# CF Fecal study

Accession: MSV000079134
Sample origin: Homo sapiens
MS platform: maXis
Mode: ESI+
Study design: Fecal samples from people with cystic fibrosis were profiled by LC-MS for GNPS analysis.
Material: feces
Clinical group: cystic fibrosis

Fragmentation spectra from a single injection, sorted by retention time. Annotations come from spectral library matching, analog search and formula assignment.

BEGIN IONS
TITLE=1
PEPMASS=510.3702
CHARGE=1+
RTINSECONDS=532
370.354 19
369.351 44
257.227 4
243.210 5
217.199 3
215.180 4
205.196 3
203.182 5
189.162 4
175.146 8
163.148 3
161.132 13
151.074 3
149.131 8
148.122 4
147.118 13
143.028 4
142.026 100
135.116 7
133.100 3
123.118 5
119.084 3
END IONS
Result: Level 3: C29H52NO4P | [M+H]+ | C1CC(OP(=O)(O)OCCN)CC2=CCC3C(CCC4(C)C(C(C)CCCC(C)C)CCC34)C12C or isomer.
Peak assignments: 123.118 C9H15+; 133.100 C10H13+; 135.116 C10H15+; 142.026 C2H9NO4P+; 147.118 C11H15+; 149.131 C11H17+; 161.132 C12H17+; 163.148 C12H19+; 215.180 C16H23+; 243.210 C18H27+; 257.227 C19H29+; 369.351 C27H45+

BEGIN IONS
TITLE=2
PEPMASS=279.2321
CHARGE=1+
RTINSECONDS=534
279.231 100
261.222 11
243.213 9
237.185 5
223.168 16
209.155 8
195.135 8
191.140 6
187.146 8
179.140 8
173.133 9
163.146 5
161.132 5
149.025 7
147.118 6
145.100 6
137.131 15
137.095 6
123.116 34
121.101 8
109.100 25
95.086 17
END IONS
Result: Ion formula C18H31O2+; adduct and structure open.
Peak assignments: 95.086 C7H11+; 109.100 C8H13+; 121.101 C9H13+; 123.116 C9H15+; 137.095 C9H13O+; 145.100 C11H13+; 161.132 C12H17+; 209.155 C13H21O2+ loss of C5H10; 223.168 C14H23O2+ loss of C4H8; 237.185 C15H25O2+ loss of C3H6; 261.222 C18H29O+ loss of H2O; 279.231 precursor

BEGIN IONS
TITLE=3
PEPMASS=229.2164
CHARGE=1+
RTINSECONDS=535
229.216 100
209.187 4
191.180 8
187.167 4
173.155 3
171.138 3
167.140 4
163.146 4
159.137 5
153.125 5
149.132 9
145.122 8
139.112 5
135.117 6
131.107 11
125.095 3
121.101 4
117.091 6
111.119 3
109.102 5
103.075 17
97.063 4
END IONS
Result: Likely formula C14H28O2 ([M+H]+, ion C14H29O2+). Likely class: Fatty Acyls.
Peak assignments: 103.075 C5H11O2+; 109.102 C8H13+; 117.091 C6H13O2+; 121.101 C9H13+; 125.095 C8H13O+; 131.107 C7H15O2+ loss of C7H14; 145.122 C8H17O2+ loss of C6H12; 149.132 C11H17+ loss of C3H12O2; 159.137 C9H19O2+ loss of C5H10; 171.138 C10H19O2+ loss of C4H10; 229.216 precursor

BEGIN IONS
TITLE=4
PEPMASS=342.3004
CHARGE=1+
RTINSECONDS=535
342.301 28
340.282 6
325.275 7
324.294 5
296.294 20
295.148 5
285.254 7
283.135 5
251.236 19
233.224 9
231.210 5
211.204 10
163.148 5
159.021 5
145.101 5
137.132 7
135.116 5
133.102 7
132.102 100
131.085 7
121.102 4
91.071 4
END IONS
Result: Likely formula C20H39NO3 ([M+H]+, ion C20H40NO3+). Likely class: Carboxylic acids and derivatives.
Peak assignments: 121.102 C9H13+; 131.085 C10H11+; 132.102 C6H14NO2+; 135.116 C10H15+; 137.132 C10H17+; 145.101 C11H13+; 163.148 C12H19+; 211.204 C14H27O+; 231.210 C17H27+; 251.236 C17H31O+ loss of C3H9NO2; 296.294 C19H38NO+ loss of CH2O2; 325.275 C20H37O3+ loss of NH3; 342.301 precursor
Possible structures for C20H39NO3 [M+H]+ (probability): 9% Leu-C14:0, CCCCCCCCCCCCCC(=O)NC(CC(C)C)C(=O)O; 4% 3-methyl-2-(tetradecanoylamino)pentanoic acid, CCCCCCCCCCCCCC(=O)NC(C(=O)O)C(C)CC; 87% something else

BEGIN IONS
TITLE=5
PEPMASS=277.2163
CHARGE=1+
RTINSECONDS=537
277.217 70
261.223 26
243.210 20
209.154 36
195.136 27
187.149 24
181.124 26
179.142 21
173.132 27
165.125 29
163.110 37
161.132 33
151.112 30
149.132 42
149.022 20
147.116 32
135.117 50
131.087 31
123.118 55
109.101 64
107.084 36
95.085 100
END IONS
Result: Ion formula C18H29O2+; adduct and structure open.
Peak assignments: 95.085 C7H11+; 107.084 C8H11+; 109.101 C8H13+; 135.117 C10H15+; 147.116 C11H15+; 149.132 C11H17+; 151.112 C10H15O+; 161.132 C12H17+; 173.132 C13H17+; 179.142 C12H19O+ loss of C6H10O; 187.149 C14H19+ loss of C4H10O2; 209.154 C13H21O2+ loss of C5H8; 277.217 precursor

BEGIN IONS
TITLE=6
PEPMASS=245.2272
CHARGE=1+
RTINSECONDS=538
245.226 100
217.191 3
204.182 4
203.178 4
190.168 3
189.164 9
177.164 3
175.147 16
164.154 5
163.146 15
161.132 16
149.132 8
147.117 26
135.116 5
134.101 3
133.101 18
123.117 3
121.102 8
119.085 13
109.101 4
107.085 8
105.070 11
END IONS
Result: Ion formula C18H29+; adduct and structure open.
Peak assignments: 105.070 C8H9+; 107.085 C8H11+; 109.101 C8H13+; 119.085 C9H11+; 121.102 C9H13+; 123.117 C9H15+; 133.101 C10H13+; 135.116 C10H15+; 147.117 C11H15+ loss of C7H14; 149.132 C11H17+ loss of C7H12; 161.132 C12H17+ loss of C6H12; 175.147 C13H19+ loss of C5H10; 177.164 C13H21+ loss of C5H8; 189.164 C14H21+ loss of C4H8; 203.178 C15H23+ loss of C3H6; 245.226 precursor
Possible structures for C18H30O [M+H-H2O]+ (probability): 11% octadeca-7,9,12,15-tetraen-6-ol, CCC=CCC=CCC=CC=CC(O)CCCCC; 6% octadeca-6,10,12,15-tetraen-9-ol, CCC=CCC=CC=CC(O)CC=CCCCCC; 4% octadeca-4,6,9,12-tetraen-3-ol, CCCCCC=CCC=CCC=CC=CC(O)CC; 79% something else

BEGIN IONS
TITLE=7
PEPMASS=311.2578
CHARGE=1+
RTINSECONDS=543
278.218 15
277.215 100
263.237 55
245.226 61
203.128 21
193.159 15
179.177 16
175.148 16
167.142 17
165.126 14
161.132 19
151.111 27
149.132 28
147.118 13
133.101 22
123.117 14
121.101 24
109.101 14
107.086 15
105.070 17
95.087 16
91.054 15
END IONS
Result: Ion formula C19H35O3+; adduct and structure open.
Peak assignments: 91.054 C7H7+; 105.070 C8H9+; 107.086 C8H11+; 109.101 C8H13+; 121.101 C9H13+; 123.117 C9H15+; 133.101 C10H13+; 149.132 C11H17+; 151.111 C10H15O+; 161.132 C12H17+; 165.126 C11H17O+; 167.142 C11H19O+; 193.159 C13H21O+; 245.226 C18H29+ loss of CH6O3; 263.237 C18H31O+ loss of CH4O2; 277.215 C18H29O2+ loss of CH6O
Possible structures for C19H34O3 [M+H]+ (probability): 8% hydroxymethyl (9Z,12Z)-octadeca-9,12-dienoate, CCCCCC=CCC=CCCCCCCCC(=O)OCO; 3% methyl (9Z,12Z)-octadeca-9,12-dieneperoxoate, CCCCCC=CCC=CCCCCCCCC(=O)OOC; 89% something else

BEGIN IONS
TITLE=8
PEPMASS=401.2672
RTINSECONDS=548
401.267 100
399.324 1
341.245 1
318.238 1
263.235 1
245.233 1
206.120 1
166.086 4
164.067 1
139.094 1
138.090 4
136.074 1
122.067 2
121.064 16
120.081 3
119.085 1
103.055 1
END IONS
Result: No annotation.

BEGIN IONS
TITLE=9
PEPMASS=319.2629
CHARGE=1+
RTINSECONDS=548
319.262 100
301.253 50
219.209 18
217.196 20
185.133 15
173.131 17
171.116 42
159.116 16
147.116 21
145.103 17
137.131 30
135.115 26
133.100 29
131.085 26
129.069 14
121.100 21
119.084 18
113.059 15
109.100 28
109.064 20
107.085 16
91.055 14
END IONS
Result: Ion formula C21H35O2+; adduct and structure open.
Peak assignments: 91.055 C7H7+; 107.085 C8H11+; 109.064 C7H9O+; 113.059 C6H9O2+; 119.084 C9H11+; 121.100 C9H13+; 129.069 C10H9+; 131.085 C10H11+; 133.100 C10H13+; 147.116 C11H15+; 159.116 C12H15+; 171.116 C13H15+; 173.131 C13H17+; 217.196 C16H25+; 219.209 C16H27+; 301.253 C21H33O+ loss of H2O; 319.262 precursor

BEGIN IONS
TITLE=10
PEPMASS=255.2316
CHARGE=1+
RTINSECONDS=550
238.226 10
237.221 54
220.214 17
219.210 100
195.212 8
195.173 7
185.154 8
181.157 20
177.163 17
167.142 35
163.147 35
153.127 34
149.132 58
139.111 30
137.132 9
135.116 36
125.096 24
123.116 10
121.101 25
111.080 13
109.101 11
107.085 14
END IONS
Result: Ion formula C16H31O2+; adduct and structure open.
Peak assignments: 107.085 C8H11+; 109.101 C8H13+; 111.080 C7H11O+; 121.101 C9H13+; 123.116 C9H15+; 125.096 C8H13O+; 135.116 C10H15+; 137.132 C10H17+; 139.111 C9H15O+; 153.127 C10H17O+; 167.142 C11H19O+ loss of C5H12O; 177.163 C13H21+ loss of C3H10O2; 181.157 C12H21O+ loss of C4H10O; 185.154 C11H21O2+ loss of C5H10; 195.212 C14H27+ loss of C2H4O2; 219.210 C16H27+ loss of 2 H2O; 237.221 C16H29O+ loss of H2O

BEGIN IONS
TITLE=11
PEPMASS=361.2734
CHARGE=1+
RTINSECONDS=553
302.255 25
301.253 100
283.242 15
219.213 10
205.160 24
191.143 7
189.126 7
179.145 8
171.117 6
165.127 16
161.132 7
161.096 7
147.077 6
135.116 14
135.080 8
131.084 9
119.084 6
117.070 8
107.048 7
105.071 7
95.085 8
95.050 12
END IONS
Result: Ion formula C23H37O3+; adduct and structure open.
Peak assignments: 95.085 C7H11+; 107.048 C7H7O+; 117.070 C9H9+; 135.080 C9H11O+; 135.116 C10H15+; 161.096 C11H13O+; 161.132 C12H17+; 165.127 C11H17O+; 171.117 C13H15+; 189.126 C13H17O+; 191.143 C13H19O+; 205.160 C14H21O+; 283.242 C21H31+ loss of C2H6O3; 301.253 C21H33O+ loss of C2H4O2

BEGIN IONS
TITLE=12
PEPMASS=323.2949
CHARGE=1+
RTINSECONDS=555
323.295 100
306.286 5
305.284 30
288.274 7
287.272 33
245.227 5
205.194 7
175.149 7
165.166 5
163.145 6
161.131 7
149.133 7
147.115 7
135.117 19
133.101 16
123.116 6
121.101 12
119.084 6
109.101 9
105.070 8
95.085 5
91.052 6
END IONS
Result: Ion formula C21H39O2+; adduct and structure open.
Peak assignments: 95.085 C7H11+; 105.070 C8H9+; 109.101 C8H13+; 121.101 C9H13+; 123.116 C9H15+; 133.101 C10H13+; 135.117 C10H15+; 149.133 C11H17+; 161.131 C12H17+; 175.149 C13H19+; 205.194 C15H25+; 245.227 C18H29+ loss of C3H10O2; 287.272 C21H35+ loss of 2 H2O; 305.284 C21H37O+ loss of H2O; 323.295 precursor
